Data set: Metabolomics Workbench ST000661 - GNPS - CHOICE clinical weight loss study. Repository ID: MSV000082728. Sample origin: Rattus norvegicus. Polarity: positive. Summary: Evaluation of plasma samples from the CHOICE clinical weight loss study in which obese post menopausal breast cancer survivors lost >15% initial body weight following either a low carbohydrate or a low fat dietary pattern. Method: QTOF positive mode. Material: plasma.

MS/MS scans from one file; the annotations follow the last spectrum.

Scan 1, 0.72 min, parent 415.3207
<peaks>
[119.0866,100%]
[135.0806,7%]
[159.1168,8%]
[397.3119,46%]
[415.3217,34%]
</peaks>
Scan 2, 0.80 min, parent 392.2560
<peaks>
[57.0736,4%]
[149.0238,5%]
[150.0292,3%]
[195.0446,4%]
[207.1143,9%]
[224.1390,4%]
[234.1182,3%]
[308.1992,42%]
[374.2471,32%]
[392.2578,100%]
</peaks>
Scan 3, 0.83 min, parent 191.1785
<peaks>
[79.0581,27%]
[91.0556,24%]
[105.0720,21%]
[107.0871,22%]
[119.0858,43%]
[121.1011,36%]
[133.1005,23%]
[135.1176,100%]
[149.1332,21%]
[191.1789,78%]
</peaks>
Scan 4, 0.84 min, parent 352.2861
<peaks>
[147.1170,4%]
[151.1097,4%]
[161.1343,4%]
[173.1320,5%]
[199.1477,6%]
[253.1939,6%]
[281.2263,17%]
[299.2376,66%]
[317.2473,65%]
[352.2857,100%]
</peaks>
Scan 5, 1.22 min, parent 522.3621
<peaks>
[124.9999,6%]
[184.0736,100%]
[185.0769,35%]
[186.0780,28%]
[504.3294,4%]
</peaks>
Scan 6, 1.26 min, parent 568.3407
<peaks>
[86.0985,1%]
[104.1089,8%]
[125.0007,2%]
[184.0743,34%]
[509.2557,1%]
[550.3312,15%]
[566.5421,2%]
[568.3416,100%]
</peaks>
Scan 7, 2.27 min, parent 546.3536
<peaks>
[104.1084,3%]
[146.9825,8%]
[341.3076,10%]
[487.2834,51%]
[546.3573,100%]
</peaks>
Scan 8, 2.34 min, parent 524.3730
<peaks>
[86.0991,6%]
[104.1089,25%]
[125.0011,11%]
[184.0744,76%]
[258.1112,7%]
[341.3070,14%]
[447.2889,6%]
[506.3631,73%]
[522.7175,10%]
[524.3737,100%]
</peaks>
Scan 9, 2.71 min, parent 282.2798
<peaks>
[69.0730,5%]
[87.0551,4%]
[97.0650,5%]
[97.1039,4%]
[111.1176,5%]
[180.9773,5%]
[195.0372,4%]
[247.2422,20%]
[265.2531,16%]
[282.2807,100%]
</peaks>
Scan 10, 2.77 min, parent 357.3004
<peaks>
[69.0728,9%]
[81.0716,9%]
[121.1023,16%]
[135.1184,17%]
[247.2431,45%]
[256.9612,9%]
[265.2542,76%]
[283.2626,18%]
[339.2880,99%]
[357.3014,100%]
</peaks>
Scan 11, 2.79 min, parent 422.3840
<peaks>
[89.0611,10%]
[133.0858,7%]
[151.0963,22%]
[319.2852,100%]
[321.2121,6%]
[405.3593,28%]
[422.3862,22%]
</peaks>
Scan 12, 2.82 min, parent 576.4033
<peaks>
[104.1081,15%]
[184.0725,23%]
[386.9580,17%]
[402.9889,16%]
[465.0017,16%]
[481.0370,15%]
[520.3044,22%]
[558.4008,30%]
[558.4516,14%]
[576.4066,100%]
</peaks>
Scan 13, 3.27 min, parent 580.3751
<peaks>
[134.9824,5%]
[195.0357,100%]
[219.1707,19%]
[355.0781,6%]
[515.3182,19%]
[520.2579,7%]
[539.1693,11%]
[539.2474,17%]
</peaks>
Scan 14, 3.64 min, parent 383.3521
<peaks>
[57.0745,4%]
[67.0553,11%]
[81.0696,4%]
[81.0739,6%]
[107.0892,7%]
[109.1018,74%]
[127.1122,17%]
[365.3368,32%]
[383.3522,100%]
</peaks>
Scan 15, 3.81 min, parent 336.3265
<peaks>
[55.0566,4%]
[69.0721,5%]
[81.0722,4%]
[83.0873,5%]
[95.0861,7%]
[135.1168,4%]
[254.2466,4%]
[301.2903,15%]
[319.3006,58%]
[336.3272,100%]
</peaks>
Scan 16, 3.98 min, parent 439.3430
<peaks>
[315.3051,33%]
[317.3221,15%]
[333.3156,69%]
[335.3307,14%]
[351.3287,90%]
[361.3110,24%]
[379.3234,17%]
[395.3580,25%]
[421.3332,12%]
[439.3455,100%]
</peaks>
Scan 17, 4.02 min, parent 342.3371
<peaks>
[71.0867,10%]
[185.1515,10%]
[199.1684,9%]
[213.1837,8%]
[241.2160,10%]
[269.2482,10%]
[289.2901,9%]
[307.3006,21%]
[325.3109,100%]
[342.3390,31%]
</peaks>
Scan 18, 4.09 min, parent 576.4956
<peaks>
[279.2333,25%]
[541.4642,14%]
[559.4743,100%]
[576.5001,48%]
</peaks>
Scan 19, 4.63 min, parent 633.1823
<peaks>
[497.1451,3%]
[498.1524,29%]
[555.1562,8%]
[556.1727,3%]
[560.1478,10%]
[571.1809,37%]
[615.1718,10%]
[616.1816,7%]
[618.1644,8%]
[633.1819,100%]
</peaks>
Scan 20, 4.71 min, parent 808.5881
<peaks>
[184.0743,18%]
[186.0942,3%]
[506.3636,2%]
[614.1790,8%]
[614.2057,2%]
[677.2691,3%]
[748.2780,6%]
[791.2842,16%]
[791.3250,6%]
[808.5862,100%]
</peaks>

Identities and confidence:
1 (415.3207): Composition C27H43O3+; not identified further. Likely class: Steroids and steroid derivatives.
Assigned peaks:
119.0866 = C9H11+
135.0806 = C9H11O+
159.1168 = C12H15+
397.3119 = C27H41O2+
415.3217 = precursor
2 (392.2560): Ion C21H34N3O4+, likely [M+H]+ of C21H33N3O4; structure open. Likely class: Benzene and substituted derivatives.
Ranked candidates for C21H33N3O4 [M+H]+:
CC(C)(C)C(=O)Nc1cc(NC(=O)C(C)(C)C)c(O)c(NC(=O)C(C)(C)C)c1 (in silico) 0.04
CC(C)CC(=O)Nc1cc(NC(=O)CC(C)C)c(O)c(NC(=O)CC(C)C)c1 (in silico) 0.04
CCCCC(=O)Nc1cc(NC(=O)CCCC)c(O)c(NC(=O)CCCC)c1 (in silico) 0.03
none of these 0.89
Assigned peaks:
149.0238 = C8H5O3+
150.0292 = C6H4N3O2+
195.0446 = C13H7O2+
207.1143 = C11H15N2O2+
224.1390 = C11H18N3O2+
374.2471 = C21H32N3O3+
392.2578 = precursor
3 (191.1785): Composition C14H23+; not identified further.
Assigned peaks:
91.0556 = C7H7+
119.0858 = C9H11+
121.1011 = C9H13+
133.1005 = C10H13+
135.1176 = C10H15+
149.1332 = C11H17+
191.1789 = precursor
4 (352.2861): Composition C21H38NO3+; not identified further. Likely class: Steroids and steroid derivatives.
Assigned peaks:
147.1170 = C11H15+
173.1320 = C13H17+
253.1939 = C19H25+
281.2263 = C21H29+
299.2376 = C21H31O+
317.2473 = C21H33O2+
352.2857 = precursor
5 (522.3621): Composition C26H53NO7P+; not identified further. Likely class: Glycerophospholipids.
Assigned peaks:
124.9999 = C2H6O4P+
184.0736 = C5H15NO4P+
6 (568.3407): C30H50NO7P, seen as [M+H]+: LPC 22:6. Class: lysophosphatidylcholine.
Assigned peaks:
125.0007 = C2H6O4P+
184.0743 = C5H15NO4P+
550.3312 = C30H49NO6P+
568.3416 = precursor
7 (546.3536): Composition C26H54NNaO7P+; not identified further. Likely class: Glycerophospholipids.
Assigned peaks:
104.1084 = C5H14NO+
146.9825 = C2H5NaO4P+
341.3076 = C21H41O3+
487.2834 = C23H45NaO7P+
546.3573 = precursor
8 (524.3730): Composition C26H55NO7P+; not identified further. Likely class: Glycerophospholipids.
Assigned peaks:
125.0011 = C2H6O4P+
184.0744 = C5H15NO4P+
258.1112 = C8H21NO6P+
341.3070 = C21H41O3+
447.2889 = C23H44O6P+
506.3631 = C26H53NO6P+
524.3737 = precursor
9 (282.2798): Composition C18H36NO+; not identified further.
Assigned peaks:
97.0650 = C6H9O+
111.1176 = C8H15+
247.2422 = C18H31+
265.2531 = C18H33O+
282.2807 = precursor
10 (357.3004): [M+H]+ of C21H40O4. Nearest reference: MG 18:1; the fit is partial. The chain is known only by its carbons and double bonds. (monoacylglycerol).
Assigned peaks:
121.1023 = C9H13+
247.2431 = C18H31+
265.2542 = C18H33O+
283.2626 = C18H35O2+
339.2880 = C21H39O3+
357.3014 = precursor
11 (422.3840): Ion C23H52NO5+, likely [M+NH4]+ of C23H48O5; structure open. Likely class: Organooxygen compounds.
Assigned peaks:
151.0963 = C6H15O4+
319.2852 = C18H39O4+
405.3593 = C23H49O5+
422.3862 = precursor
12 (576.4033): LPC 22:2, C30H58NO7P, [M+H]+; lysophosphatidylcholine by its class-specific fragments.
Assigned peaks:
104.1081 = C5H14NO+
184.0725 = C5H15NO4P+
576.4066 = precursor
13 (580.3751): Unassigned.
14 (383.3521): Composition C24H47O3+; not identified further.
Assigned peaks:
67.0553 = C5H7+
81.0696 = C6H9+
109.1018 = C8H13+
127.1122 = C8H15O+
383.3522 = precursor
15 (336.3265): Composition C22H42NO+; not identified further.
Assigned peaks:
95.0861 = C7H11+
135.1168 = C10H15+
301.2903 = C22H37+
319.3006 = C22H39O+
336.3272 = precursor
16 (439.3430): Composition C26H47O5+; not identified further.
Assigned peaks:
315.3051 = C23H39+
317.3221 = C23H41+
333.3156 = C23H41O+
335.3307 = C23H43O+
351.3287 = C23H43O2+
361.3110 = C24H41O2+
379.3234 = C24H43O3+
421.3332 = C26H45O4+
439.3455 = precursor
17 (342.3371): Best ion formula, uncertain: C21H44NO2+.
Assigned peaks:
71.0867 = C5H11+
199.1684 = C12H23O2+
241.2160 = C15H29O2+
269.2482 = C17H33O2+
289.2901 = C21H37+
307.3006 = C21H39O+
325.3109 = C21H41O2+
342.3390 = precursor
18 (576.4956): Ion C36H66NO4+, likely [M+NH4]+ of C36H62O4; structure open.
Assigned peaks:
279.2333 = C18H31O2+
541.4642 = C36H61O3+
559.4743 = C36H63O4+
576.5001 = precursor
19 (633.1823): C27H33F3N2O10P+ fits the precursor and fragments; [M+H]+ of C27H32F3N2O10P. Structure not assigned.
Assigned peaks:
560.1478 = C24H29F2NO10P+
615.1718 = C27H31F3N2O9P+
616.1816 = C27H32F3N2O9P+•
618.1644 = C26H30F3N2O10P+•
633.1819 = precursor
20 (808.5881): Level 3: PC 38:5 | C46H82NO8P | [M+H]+.
Assigned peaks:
184.0743 = C5H15NO4P+
506.3636 = C26H53NO6P+
808.5862 = precursor
